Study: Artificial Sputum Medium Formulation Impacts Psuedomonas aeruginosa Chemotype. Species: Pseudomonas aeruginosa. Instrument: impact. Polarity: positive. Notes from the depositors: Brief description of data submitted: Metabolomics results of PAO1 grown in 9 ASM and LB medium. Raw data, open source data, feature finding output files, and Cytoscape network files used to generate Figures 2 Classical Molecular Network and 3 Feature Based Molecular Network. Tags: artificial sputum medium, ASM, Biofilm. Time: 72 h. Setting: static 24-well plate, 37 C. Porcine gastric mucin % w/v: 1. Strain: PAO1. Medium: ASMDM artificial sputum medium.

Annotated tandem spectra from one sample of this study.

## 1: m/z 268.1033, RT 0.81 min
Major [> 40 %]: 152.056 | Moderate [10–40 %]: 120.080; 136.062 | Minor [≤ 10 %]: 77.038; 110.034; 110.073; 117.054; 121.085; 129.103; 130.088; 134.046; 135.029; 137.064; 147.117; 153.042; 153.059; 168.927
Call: C10H14N5O4+; most likely C10H13N5O4 as [M+H]+. No structure assigned. Confidence 0.96.
Ranked candidates for C10H13N5O4 [M+H]+: 2'-Deoxyguanosine, N=c1nc(O)c2ncn(C3CC(O)C(CO)O3)c2[nH]1 (0.20) | Nc1nc(=O)c2ncn(C3OC(CO)CC3O)c2[nH]1 (0.06) | Oxetanocin G, N=c1nc(O)c2ncn(C3OC(CO)C3CO)c2[nH]1 (0.04) | none of these (0.70)
Annotated peaks: 152.056 C5H6N5O+ | 136.062 C5H6N5+ | 135.029 C5H3N4O+ | 120.080 C8H10N+

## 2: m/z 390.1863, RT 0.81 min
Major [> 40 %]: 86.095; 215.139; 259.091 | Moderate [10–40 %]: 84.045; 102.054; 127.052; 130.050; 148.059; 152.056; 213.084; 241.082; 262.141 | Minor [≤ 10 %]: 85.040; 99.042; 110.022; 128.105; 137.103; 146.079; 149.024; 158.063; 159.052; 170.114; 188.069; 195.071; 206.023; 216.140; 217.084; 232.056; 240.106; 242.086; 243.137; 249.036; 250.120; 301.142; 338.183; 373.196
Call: C16H28N3O8+; most likely C16H27N3O8 as [M+H]+. No structure assigned. Class: Polypeptides. Confidence 0.93.
Annotated peaks: 259.091 C10H15N2O6+ | 249.036 C7H9N2O8+ | 241.082 C10H13N2O5+ | 240.106 C8H18NO7+ | 232.056 C7H10N3O6+ | 217.084 C13H13O3+ | 215.139 C10H19N2O3+ | 188.069 C11H10NO2+ | 152.056 C4H10NO5+ | 149.024 C8H5O3+ | 148.059 C5H10NO4+ | 130.050 C5H8NO3+ | 110.022 C5H4NO2+ | 102.054 C4H8NO2+ | 86.095 C5H12N+ | 85.040 C3H5N2O+ | 84.045 C4H6NO+

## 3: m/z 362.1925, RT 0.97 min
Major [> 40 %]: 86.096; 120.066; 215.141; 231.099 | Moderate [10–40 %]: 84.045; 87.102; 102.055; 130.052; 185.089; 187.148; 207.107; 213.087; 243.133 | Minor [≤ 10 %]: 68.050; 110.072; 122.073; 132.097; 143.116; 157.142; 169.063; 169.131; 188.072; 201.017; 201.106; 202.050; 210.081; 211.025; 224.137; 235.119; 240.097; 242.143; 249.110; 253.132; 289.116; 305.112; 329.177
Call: C15H28N3O7+; most likely C15H27N3O7 as [M+H]+. No structure assigned. Class: Polypeptides. Confidence 0.95.
Annotated peaks: 249.110 C14H17O4+ | 243.133 C11H19N2O4+ | 224.137 C11H18N3O2+ | 213.087 C9H13N2O4+ | 187.148 C14H19+ | 143.116 C7H15N2O+ | 120.066 C4H10NO3+ | 110.072 C5H8N3+ | 102.055 C4H8NO2+ | 86.096 C5H12N+ | 84.045 C4H6NO+ | 68.050 C4H6N+

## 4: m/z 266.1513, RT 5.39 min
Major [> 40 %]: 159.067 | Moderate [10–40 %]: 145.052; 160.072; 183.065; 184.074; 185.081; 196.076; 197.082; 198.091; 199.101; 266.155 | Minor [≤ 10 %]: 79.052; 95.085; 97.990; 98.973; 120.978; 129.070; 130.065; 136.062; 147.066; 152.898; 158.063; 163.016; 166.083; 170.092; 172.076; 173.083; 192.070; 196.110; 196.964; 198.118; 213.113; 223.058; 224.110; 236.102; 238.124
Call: HHQ, CCCCCCCc1cc(=O)c2ccccc2[nH]1; C16H21NO, [M+Na]+. No standard was run. Class: Quinolines and derivatives. Another ion of the same compound would help confirm this. Confidence 0.93.
Annotated peaks: 172.076 C11H10NO+ from *CCc1cc(=O)c2ccccc2[nH]1 | 170.092 C10H13NNa+ loss of C6H8O | 130.065 C9H8N+ | 129.070 C10H9+ | 95.085 C7H11+

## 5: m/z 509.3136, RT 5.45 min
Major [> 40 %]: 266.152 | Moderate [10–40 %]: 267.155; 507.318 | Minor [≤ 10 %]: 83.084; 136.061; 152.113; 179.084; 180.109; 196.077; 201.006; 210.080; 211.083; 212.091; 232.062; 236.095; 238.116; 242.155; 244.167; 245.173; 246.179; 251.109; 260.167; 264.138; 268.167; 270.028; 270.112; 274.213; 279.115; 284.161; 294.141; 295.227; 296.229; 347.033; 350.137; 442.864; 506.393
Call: Composition C32H42N2NaO2+; not identified further. Confidence 0.92.
Annotated peaks: 211.083 C11H12N2NaO+

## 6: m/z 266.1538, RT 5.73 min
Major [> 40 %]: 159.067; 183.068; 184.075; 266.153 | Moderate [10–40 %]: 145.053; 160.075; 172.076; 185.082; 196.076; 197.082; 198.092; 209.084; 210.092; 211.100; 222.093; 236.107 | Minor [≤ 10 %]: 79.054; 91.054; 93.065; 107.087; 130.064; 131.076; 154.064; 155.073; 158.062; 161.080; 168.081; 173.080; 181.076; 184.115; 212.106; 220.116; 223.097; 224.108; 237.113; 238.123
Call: Formula C18H19NO ([M+H]+), rings plus double bonds: 10. No structure assigned.
Annotated peaks: 266.153 precursor | 238.123 C16H16NO+ loss of C2H4 | 236.107 C16H14NO+ loss of C2H6 | 224.108 C15H14NO+ loss of C3H6 | 210.092 C14H12NO+ loss of C4H8 | 198.092 C13H12NO+ loss of C5H8 | 196.076 C13H10NO+ loss of C5H10 | 184.075 C12H10NO+ loss of C6H10 | 172.076 C11H10NO+ loss of C7H10 | 168.081 C12H10N+ loss of C6H10O | 160.075 C10H10NO+ | 130.064 C9H8N+ | 91.054 C7H7+ | 79.054 C6H7+

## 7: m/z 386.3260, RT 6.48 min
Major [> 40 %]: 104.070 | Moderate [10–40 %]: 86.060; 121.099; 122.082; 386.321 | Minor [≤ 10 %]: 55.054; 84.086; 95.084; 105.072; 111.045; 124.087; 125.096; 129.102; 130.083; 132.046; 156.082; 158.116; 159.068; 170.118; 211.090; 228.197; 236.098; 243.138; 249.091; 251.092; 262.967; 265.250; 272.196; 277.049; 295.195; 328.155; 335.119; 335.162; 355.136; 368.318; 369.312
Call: Composition C22H44NO4+; not identified further. Confidence 0.93.
Annotated peaks: 386.321 precursor | 368.318 C22H42NO3+ loss of H2O | 265.250 C18H33O+ | 158.116 C8H16NO2+ | 125.096 C8H13O+ | 122.082 C4H12NO3+ | 121.099 C9H13+ | 111.045 C6H7O2+ | 104.070 C4H10NO2+ | 95.084 C7H11+ | 86.060 C4H8NO+ | 55.054 C4H7+

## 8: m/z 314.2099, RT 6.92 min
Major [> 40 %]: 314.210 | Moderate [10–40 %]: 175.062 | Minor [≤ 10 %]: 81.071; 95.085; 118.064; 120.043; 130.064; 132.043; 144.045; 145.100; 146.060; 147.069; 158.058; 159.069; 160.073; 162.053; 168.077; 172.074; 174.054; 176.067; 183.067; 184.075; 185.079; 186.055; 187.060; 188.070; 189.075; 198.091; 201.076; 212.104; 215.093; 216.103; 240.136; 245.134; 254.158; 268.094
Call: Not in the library, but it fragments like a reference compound (CCCCCCCCC=CCc1[nH]c2ccccc2c(=O)c1C) offset by +1.9793 = +O -CH2. Formula C20H27NO2, [M+H]+. The scaffold is a hypothesis.
Annotated peaks: 314.210 precursor | 212.104 C14H14NO+ | 198.091 C13H12NO+ | 188.070 C11H10NO2+ | 186.055 C11H8NO2+ | 184.075 C12H10NO+ | 174.054 C10H8NO2+ | 172.074 C11H10NO+ | 146.060 C9H8NO+ | 132.043 C8H6NO+ | 130.064 C9H8N+
